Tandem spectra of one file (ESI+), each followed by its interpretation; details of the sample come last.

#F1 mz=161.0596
79.0548  13 C6H7+ loss of C4H2O2 | 83.0133  2 | 85.0290  5 C4H5O2+ loss of C6H4 | 91.0547  2 | 93.0452  4 | 93.0704  2 | 95.0494  4 C6H7O+ loss of C4H2O | 97.0288  13 C5H5O2+ loss of C5H4 | 99.0081  8 | 101.0238  2 | 103.0546  10 C8H7+ loss of C2H2O2 | 105.0702  100 C8H9+ loss of C2O2 | 113.0236  29 | 115.0393  5 | 115.0544  2 | 119.0607  2 | 120.0559  6 | 121.0635  1 | 125.0231  5 | 133.0648  33 C9H9O+ loss of CO | 143.0342  3 | 161.0598  16 precursor
Interpretation: Ion formula C10H9O2+; adduct and structure open. Confidence 1.00. It comes off at 16 s.

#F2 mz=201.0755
81.0340  2 | 88.9689  2 | 95.0496  3 | 99.0444  78 C5H7O2+ loss of C4H6O3 | 109.0286  34 C6H5O2+ loss of C3H8O3 | 113.9640  2 | 123.0441  16 C7H7O2+ loss of C2H6O3 | 127.0390  100 C6H7O3+ loss of C3H6O2 | 128.1434  6 | 128.9508  6 | 129.9539  5 | 131.9744  2 | 135.9454  2 | 137.9642  4 | 141.0545  6 C7H9O3+ loss of C2H4O2 | 151.0389  24 C8H7O3+ loss of CH6O2 | 155.9747  6 | 156.9822  2 | 159.9460  2 | 159.9652  2 | 169.0494  31 C8H9O4+ loss of CH4O | 177.9560  5
Interpretation: Ion C9H13O5+, likely [M+H]+ of C9H12O5; structure open. Confidence 0.75. It comes off at 18 s.

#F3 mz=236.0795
133.0162  5 C5H6KN2+ loss of C4H9NO2 | 149.0111  100 C5H6KN2O+ loss of C4H9NO | 162.0427  36 C6H9KN3+ loss of C3H6O2 | 176.0584  18 C7H11KN3+ loss of C2H4O2 | 177.0662  18 | 192.0896  11 C8H15KN3+ loss of CO2 | 236.0794  91 precursor
Interpretation: Ion formula C9H15KN3O2+; adduct and structure open. This ion alone may not settle the call. Confidence 0.95. It comes off at 35 s.

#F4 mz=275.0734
81.0340  1 C5H5O+ loss of C4H11NaO7 | 84.0449  2 | 84.0812  2 | 85.0286  1 C4H5O2+ loss of C5H11NaO6 | 86.0972  1 | 97.0288  1 C5H5O2+ loss of C4H11NaO6 | 102.0917  2 | 113.0001  1 | 113.0215  20 C3H6NaO3+ loss of C6H10O5 | 113.0712  5 | 125.0710  2 | 130.0499  2 | 131.0528  1 | 156.9817  3 | 167.1180  2 | 185.0419  25 C6H10NaO5+ loss of C3H6O3 | 200.9720  2 | 203.0526  1 C6H12NaO6+ loss of C3H4O2 | 213.1224  1 | 216.0538  1 | 239.0730  1 | 275.0735  100 precursor
Interpretation: Ion C9H16NaO8+, likely [M+Na]+ of C9H16O8; structure open. Confidence 0.96. It comes off at 49 s.

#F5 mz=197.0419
81.0704  13 | 91.0547  6 | 95.0496  8 C6H7O+ loss of CH3NaO4 | 109.0652  14 | 112.0504  5 | 121.0647  12 | 123.0440  5 C7H7O2+ loss of H3NaO3 | 125.0190  23 | 137.0599  19 | 150.9981  20 | 151.0385  7 | 151.0755  5 | 155.9743  5 | 165.0159  100 C6H6NaO4+ loss of CH4O | 165.0544  17 | 178.9928  7 | 179.0319  5 C7H8NaO4+ loss of H2O | 179.0697  5 | 179.1064  7 | 180.0877  8 | 183.0288  14 | 197.0421  93 precursor
Interpretation: Ion C7H10NaO5+, likely [M+Na]+ of C7H10O5; structure open. Confidence 0.97. It comes off at 49 s.

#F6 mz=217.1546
80.9483  9 | 81.0340  5 C5H5O+ loss of C5H16N2O2 | 84.9602  7 | 89.9407  8 | 97.0289  7 C5H5O2+ loss of C5H16N2O | 113.9641  8 | 115.0504  12 C4H7N2O2+ loss of C6H14O | 116.0711  6 C5H10NO2+ loss of C5H11NO | 118.0865  100 C5H12NO2+ loss of C5H9NO | 128.9512  6 | 130.9666  22 | 143.0860  7 | 148.9771  9 | 149.0187  26 | 154.9649  8 | 157.9837  7 | 171.0762  8 | 171.1491  64 C9H19N2O+ loss of CH2O2 | 174.9911  17 | 175.9954  18 | 176.0219  8 | 217.1547  82 precursor
Interpretation: Ion C10H21N2O3+, likely [M+H]+ of C10H20N2O3; structure open. Likely class: Carboxylic acids and derivatives. Confidence 0.95. It comes off at 53 s.

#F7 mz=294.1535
85.0291  4 C4H5O2+ | 88.9374  1 | 90.0918  8 C4H12NO+ | 97.0289  3 | 99.0445  2 | 114.0916  68 C6H12NO+ loss of C6H12O6 | 115.0395  3 | 120.0809  32 C8H10N+ loss of C4H14O7 | 130.0501  14 C5H8NO3+ loss of C7H16O4 | 132.1020  100 C6H14NO2+ loss of C6H10O5 | 138.0550  2 | 147.0763  15 | 198.0073  2 | 205.0381  2 | 221.1174  3 | 222.0044  7 | 224.9692  3 | 245.1623  2 | 256.2073  2 | 265.9956  3 | 277.1183  2
Interpretation: Ion C12H24NO7+, likely [M+H]+ of C12H23NO7; structure open. Confidence 0.96. It comes off at 55 s.

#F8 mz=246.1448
85.0403  8 C3H5N2O+ loss of C7H15NO3 | 86.0970  34 C5H12N+ loss of C5H8N2O4 | 87.0558  45 C3H7N2O+ loss of C7H13NO3 | 98.0241  10 C4H4NO2+ loss of C6H16N2O2 | 110.0239  29 C5H4NO2+ loss of C5H16N2O2 | 113.1077  17 C6H13N2+ loss of C4H7NO4 | 124.0394  8 C6H6NO2+ loss of C4H14N2O2 | 132.1017  18 C6H14NO2+ loss of C4H6N2O2 | 141.1021  65 C7H13N2O+ loss of C3H7NO3 | 155.1178  10 C8H15N2O+ loss of C2H5NO3 | 166.0862  100 C9H12NO2+ loss of CH8N2O2 | 169.0971  9 C8H13N2O2+ loss of C2H7NO2 | 183.1129  13 C9H15N2O2+ loss of CH5NO2 | 187.1077  49 C8H15N2O3+ loss of C2H5NO | 200.1391  27 C9H18N3O2+ loss of CH2O2 | 211.1077  9 C10H15N2O3+ loss of H2O + NH3 | 212.0915  88 | 218.1254  4 | 228.1346  6 C10H18N3O3+ loss of H2O | 229.1180  33 C10H17N2O4+ loss of NH3 | 232.0612  3 | 246.1443  6 precursor
Interpretation: Ion C10H20N3O4+, likely [M+H]+ of C10H19N3O4; structure open. Likely class: Carboxylic acids and derivatives. Confidence 0.98. It comes off at 60 s.
Chance of each structure for C10H19N3O4 [M+H]+: 18% Asparaginyl-Isoleucine, CCC(C)C(NC(=O)C(N)CC(N)=O)C(=O)O; 4% Asn-Leu, CC(C)CC(NC(=O)C(N)CC(N)=O)C(=O)O; 78% none of these

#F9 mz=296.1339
81.0341  4 C5H5O+ | 85.0289  100 C4H5O2+ | 91.0394  7 C3H7O3+ | 97.0288  28 C5H5O2+ loss of C6H17NO6 | 99.0445  37 C5H7O2+ loss of C6H15NO6 | 109.0287  9 C6H5O2+ loss of C5H17NO6 | 117.0548  24 C5H9O3+ loss of C6H13NO5 | 120.0809  3 | 121.0846  3 | 127.0391  39 C6H7O3+ loss of C5H15NO5 | 145.0495  55 C6H9O4+ loss of C5H13NO4 | 148.0606  1 | 163.0598  8 C6H11O5+ loss of C5H11NO3 | 180.0870  2 | 261.0971  3 | 279.1071  2
Interpretation: Ion C11H22NO8+, likely [M+NH4]+ of C11H18O8; structure open. Confidence 0.99. It comes off at 61 s.

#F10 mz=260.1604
83.0609  38 C4H7N2+ loss of C7H15NO4 | 84.0449  32 C4H6NO+ loss of C7H16N2O3 | 86.0970  46 C5H12N+ loss of C6H10N2O4 | 101.0718  4 C4H9N2O+ loss of C7H13NO3 | 129.0658  7 C5H9N2O2+ loss of C6H13NO2 | 132.1019  37 C6H14NO2+ loss of C5H8N2O2 | 136.9219  3 | 141.0658  6 C6H9N2O2+ loss of C5H13NO2 | 143.1186  5 C7H15N2O+ loss of C4H7NO3 | 147.0767  5 C5H11N2O3+ loss of C6H11NO | 154.9315  5 | 172.9420  6 | 190.9873  4 | 195.9579  6 | 196.1445  17 C10H18N3O+ loss of CH2O2 + H2O | 197.1284  50 C10H17N2O2+ loss of CH5NO2 | 198.1131  3 | 208.9975  3 | 213.9697  2 | 225.1237  5 C11H17N2O3+ loss of H2O + NH3 | 242.1497  100 C11H20N3O3+ loss of H2O | 243.1337  39 C11H19N2O4+ loss of NH3
Interpretation: Ion C11H22N3O4+, likely [M+H]+ of C11H21N3O4; structure open. Likely class: Carboxylic acids and derivatives. Confidence 0.98. It comes off at 61 s.
Chance of each structure for C11H21N3O4 [M+H]+: 10% Gln-Ile, CCC(C)C(NC(=O)C(N)CCC(N)=O)C(=O)O; 6% Gln-Leu, CC(C)CC(NC(=O)C(N)CCC(N)=O)C(=O)O; 84% none of these

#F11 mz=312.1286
81.0340  14 C5H5O+ | 85.0289  77 C4H5O2+ | 87.0082  42 C3H3O3+ | 97.0288  49 C5H5O2+ | 99.0445  14 C5H7O2+ | 105.0186  100 C3H5O4+ | 108.0447  2 | 109.0287  28 C6H5O2+ | 115.0388  1 | 126.0549  2 | 127.0391  90 C6H7O3+ loss of C5H15NO6 | 129.0181  3 | 145.0495  29 C6H9O4+ loss of C5H13NO5 | 147.0285  2 | 159.0288  12 C6H7O5+ loss of C5H15NO4 | 189.0387  3 | 213.0400  3 | 231.0498  24 C9H11O7+ loss of C2H11NO2 | 249.0600  4 | 277.0912  1
Interpretation: Ion C11H22NO9+, likely [M+NH4]+ of C11H18O9; structure open. Likely class: Organooxygen compounds. Confidence 0.99. It comes off at 85 s.
Chance of each structure for C11H18O9 [M+NH4]+: 19% CCOC1OC(COC(=O)CC(=O)O)C(O)C(O)C1O (in silico); 81% none of these

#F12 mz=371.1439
85.0289  5 C4H5O2+ | 97.0288  1 | 118.0652  3 | 130.0652  1 | 132.0444  2 | 145.0488  1 | 146.0599  11 C9H8NO+ | 149.0594  2 | 174.0548  100 C10H8NO2+ loss of C6H15NO6 | 177.0539  3 | 191.0701  2 | 336.1076  11 C16H18NO7+ loss of H2O + NH3
Interpretation: Ion C16H23N2O8+, likely [M+NH4]+ of C16H19NO8; structure open. Confidence 0.97. It comes off at 137 s.
Chance of each structure for C16H19NO8 [M+NH4]+: 13% O=C(O)Cc1cn(OC2OC(CO)C(O)C(O)C2O)c2ccccc12; 4% 2-oxindole-3-acetyl-glucose, O=C(CC1C(=O)Nc2ccccc21)OC1OC(CO)C(O)C(O)C1O; 83% none of these

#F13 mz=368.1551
81.0340  17 C5H5O+ | 85.0289  84 C4H5O2+ | 85.0656  6 C5H9O+ | 87.0082  37 C3H3O3+ | 97.0288  78 C5H5O2+ | 99.0445  14 C5H7O2+ | 105.0185  100 C3H5O4+ | 109.0288  22 C6H5O2+ | 127.0390  82 C6H7O3+ | 129.0178  4 | 143.1065  3 | 145.0495  42 C6H9O4+ | 147.0287  3 | 159.0288  18 C6H7O5+ | 165.0904  4 | 206.0449  9 | 209.0802  4 C11H13O4+ loss of C3H13NO6 | 213.0398  4 | 231.0495  26 | 234.9326  3 | 249.0605  6 C9H13O8+ loss of C5H13NO2
Interpretation: Ion C14H26NO10+, likely [M+NH4]+ of C14H22O10; structure open. Confidence 0.99. It comes off at 143 s.

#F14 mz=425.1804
85.0292  8 C4H5O2+ | 97.0286  3 | 127.0391  8 C6H7O3+ | 187.1120  4 C13H15O+ | 199.1128  6 C14H15O+ | 201.1286  4 | 203.1066  17 C13H15O2+ | 205.1228  5 C13H17O2+ | 209.0802  8 | 210.0841  9 | 217.1223  24 C14H17O2+ | 227.1071  4 C15H15O2+ loss of C6H14O7 | 229.1218  4 | 233.1171  100 C14H17O3+ loss of C7H12O6 | 235.1325  5 C14H19O3+ loss of C7H10O6 | 245.1167  23 C15H17O3+ loss of C6H12O6 | 263.1280  58 C15H19O4+ loss of C6H10O5 | 341.1379  4 | 364.2819  3 | 395.1672  8 | 425.1768  22 precursor
Interpretation: Ion formula C21H29O9+; adduct and structure open. Confidence 1.00. It comes off at 153 s.

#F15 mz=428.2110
81.0341  3 | 85.0289  100 C4H5O2+ | 87.0445  1 | 91.0394  7 C3H7O3+ | 97.0288  25 C5H5O2+ | 99.0444  5 C5H7O2+ | 109.0287  10 C6H5O2+ | 127.0390  42 C6H7O3+ | 145.0495  73 C6H9O4+ | 159.1167  1 | 160.1199  2 | 161.0961  1 | 163.0600  21 C6H11O5+ | 187.1114  2 | 188.1151  3 | 190.1308  1 | 201.1271  2 | 202.1307  3 | 218.1249  2 | 230.1255  2 | 248.1354  2 | 325.1124  3
Interpretation: Ion C17H34NO11+, likely [M+NH4]+ of C17H30O11; structure open. Likely class: Fatty Acyls. Confidence 0.98. It comes off at 161 s.
Chance of each structure for C17H30O11 [M+NH4]+: 35% CC(C)=CCOC1OC(COC2OC(CO)C(O)C(O)C2O)C(O)C(O)C1O; 3% Lentztrehalose B, CC(C)=CCOC1C(CO)OC(OC2OC(CO)C(O)C(O)C2O)C(O)C1O; 62% none of these

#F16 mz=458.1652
81.0704  1 | 85.0288  3 | 86.0967  1 | 97.0287  2 | 123.1165  1 | 143.0859  1 | 171.0798  2 | 185.0601  1 | 187.0751  3 | 189.0548  2 | 197.0587  3 | 199.0753  2 | 209.0816  1 | 215.0700  8 C13H11O3+ | 225.0544  2 | 234.1127  3 | 243.0649  85 C14H11O4+ | 249.0786  2 | 261.0755  100 C14H13O5+ loss of C6H15NO6 | 279.0860  26 C14H15O6+ loss of C6H13NO5
Interpretation: Ion C20H28NO11+, likely [M+NH4]+ of C20H24O11; structure open. Confidence 0.99. It comes off at 165 s.

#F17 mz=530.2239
81.0342  4 C5H5O+ | 85.0290  10 C4H5O2+ | 97.0290  4 C5H5O2+ | 109.0291  5 C6H5O2+ | 127.0390  9 C6H7O3+ | 145.0501  5 C6H9O4+ | 159.0296  4 C6H7O5+ | 173.0969  4 C12H13O+ | 174.0549  9 C10H8NO2+ | 175.0591  6 | 191.1074  4 | 201.1272  35 C14H17O+ | 211.1117  8 C15H15O+ | 214.0996  6 | 217.1218  8 C14H17O2+ | 219.1380  19 C14H19O2+ | 229.1221  87 C15H17O2+ | 247.1326  69 C15H19O3+ | 265.1431  100 C15H21O4+ | 276.0824  6 | 277.0873  10 C18H13O3+ | 495.1852  19 C24H31O11+ loss of H2O + NH3
Interpretation: Ion C24H36NO12+, likely [M+NH4]+ of C24H32O12; structure open. Confidence 0.99. It comes off at 166 s.

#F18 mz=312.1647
81.0342  3 | 85.0289  100 C4H5O2+ | 87.0446  4 | 87.0810  4 | 91.0395  6 C3H7O3+ | 97.0288  32 C5H5O2+ | 99.0444  6 C5H7O2+ | 104.1073  1 | 109.0287  9 C6H5O2+ | 115.0391  5 C5H7O3+ loss of C7H19NO5 | 127.0391  37 C6H7O3+ loss of C6H19NO5 | 133.0497  2 | 133.0864  2 | 145.0495  49 C6H9O4+ loss of C6H17NO4 | 148.0606  1 | 150.0761  3 | 163.0599  5 C6H11O5+ loss of C6H15NO3 | 209.0806  2 | 277.0012  1
Interpretation: Ion C12H26NO8+, likely [M+NH4]+ of C12H22O8; structure open. Confidence 1.00. It comes off at 167 s.

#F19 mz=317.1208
84.0826  1 | 84.9610  1 | 85.0290  2 C4H5O2+ | 127.0368  1 C4H8NaO3+ loss of C8H14O5 | 131.0863  1 C10H11+ loss of C2H11NaO8 | 155.0678  16 C6H12NaO3+ loss of C6H10O5 | 179.0708  1 C10H11O3+ loss of C2H11NaO5 | 185.0419  16 C6H10NaO5+ loss of C6H12O3 | 191.0382  1 | 200.0456  1 | 203.0530  6 C6H12NaO6+ loss of C6H10O2 | 213.9874  1 | 232.0603  1 | 248.9004  1 | 253.1979  1 | 276.0844  9 | 299.2008  1 | 315.3565  1 | 317.1206  100 precursor
Interpretation: Ion C12H22NaO8+, likely [M+Na]+ of C12H22O8; structure open. Confidence 0.95. It comes off at 167 s.

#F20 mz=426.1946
85.0289  31 C4H5O2+ | 95.0860  3 | 97.0288  100 C5H5O2+ | 99.0444  2 | 109.0289  3 | 113.0965  2 | 115.0393  10 C5H7O3+ | 127.0391  12 C6H7O3+ | 143.0337  3 | 145.0495  19 C6H9O4+ | 147.1167  3 | 149.0600  2 | 161.0444  5 C6H9O5+ | 163.0601  3 | 175.1118  2 | 177.0548  4 | 193.1220  2 | 195.0652  3 | 209.0809  10 C11H13O4+ | 210.0842  4 | 211.0864  6 | 211.1322  6
Interpretation: Ion C17H32NO11+, likely [M+NH4]+ of C17H28O11; structure open. Confidence 0.96. It comes off at 168 s.

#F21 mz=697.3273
81.0704  4 | 85.0289  6 C4H5O2+ | 93.0704  4 | 95.0859  9 C7H11+ | 99.0808  6 C6H11O+ | 107.0495  4 | 107.0858  11 C8H11+ | 109.1014  4 C8H13+ | 121.0650  11 C8H9O+ | 121.1013  14 C9H13+ | 123.0806  7 C8H11O+ | 131.0856  4 C10H11+ | 133.1012  9 C10H13+ | 135.0804  8 C9H11O+ | 147.1167  5 C11H15+ | 149.0960  41 C10H13O+ | 149.1323  10 C11H17+ | 151.1116  7 C10H15O+ | 163.1480  24 C12H19+ | 173.1324  20 C13H17+ | 191.1429  60 C13H19O+ | 209.1535  100 C13H21O2+
Interpretation: Best ion formula, uncertain: C31H53O17+. Confidence 0.78. It comes off at 178 s.

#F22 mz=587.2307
85.0286  1 C4H5O2+ | 151.0394  2 C8H7O3+ | 201.1269  1 | 203.0517  1 | 209.0812  1 C11H13O4+ | 210.0840  1 | 229.0077  1 | 245.0613  1 | 245.1153  2 C13H18NaO3+ | 275.0740  3 C9H16NaO8+ | 305.0840  11 C10H18NaO9+ | 365.1049  19 C12H22NaO11+ | 425.1772  2 | 569.2188  1 | 587.2300  100 precursor
Interpretation: Ion C25H40NaO14+, likely [M+Na]+ of C25H40O14; structure open. Confidence 0.98. It comes off at 178 s.

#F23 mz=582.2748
85.0289  7 C4H5O2+ | 97.0288  3 | 105.0702  2 | 107.0859  1 | 119.0857  26 C9H11+ | 127.0391  3 | 133.1010  2 | 135.0804  2 | 145.0496  3 | 153.0909  3 | 159.1168  5 C12H15+ | 161.1324  73 C12H17+ | 177.1274  14 C12H17O+ | 195.0655  1 | 205.1222  100 C13H17O2+ | 207.1375  3 | 223.1327  39 C13H19O3+
Interpretation: Ion C25H44NO14+, likely [M+NH4]+ of C25H40O14; structure open. Confidence 0.99. It comes off at 179 s.

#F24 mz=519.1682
85.0286  5 C4H5O2+ | 127.0387  3 | 133.1011  2 | 150.9773  2 | 162.8862  2 | 163.0748  3 C10H11O2+ | 195.0650  4 C10H11O4+ | 199.1477  3 | 230.1250  2 | 271.1152  9 C11H20NaO6+ | 287.0730  3 | 293.0636  5 C12H14NaO7+ | 405.0977  3 | 407.1164  11 C14H24NaO12+ loss of C6H8O2 | 433.1677  16 C17H30NaO11+ loss of C3H2O3 | 451.1051  8 C15H24NaO14+ loss of C5H8 | 451.1914  12 | 475.1784  82 C19H32NaO12+ loss of CO2 | 519.1672  100 precursor
Interpretation: Ion C20H32NaO14+, likely [M+Na]+ of C20H32O14; structure open. Confidence 0.93. It comes off at 180 s.

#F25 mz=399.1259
81.0703  2 C6H9+ | 85.0289  5 C4H5O2+ | 95.0857  3 C7H11+ | 97.0288  4 C5H5O2+ | 105.0701  2 C8H9+ | 107.0856  3 C8H11+ | 119.0860  4 C9H11+ | 133.1014  2 C10H13+ | 147.1163  2 C11H15+ | 159.1167  5 C12H15+ | 163.1480  2 C12H19+ | 173.1322  3 C13H17+ | 175.1473  4 | 193.1589  4 C13H21O+ | 201.1631  3 | 203.0522  2 C6H12NaO6+ loss of C10H12O4 | 207.1748  2 | 219.0624  8 C10H12NaO4+ loss of C6H12O6 | 219.1745  4 | 237.0730  27 C10H14NaO5+ loss of C6H10O5 | 381.1152  19 C16H22NaO9+ loss of H2O | 399.1253  100 precursor
Interpretation: Ion C16H24NaO10+, likely [M+Na]+ of C16H24O10; structure open. Confidence 0.97. It comes off at 180 s.

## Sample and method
Organism: Stachytarpheta cayennensis
Mass spectrometer: Q Exactive
Latitude and longitude as deposited: 21.63 N, 158.05 W
Extract: methanol-water (4:1)
Material: plant
Method: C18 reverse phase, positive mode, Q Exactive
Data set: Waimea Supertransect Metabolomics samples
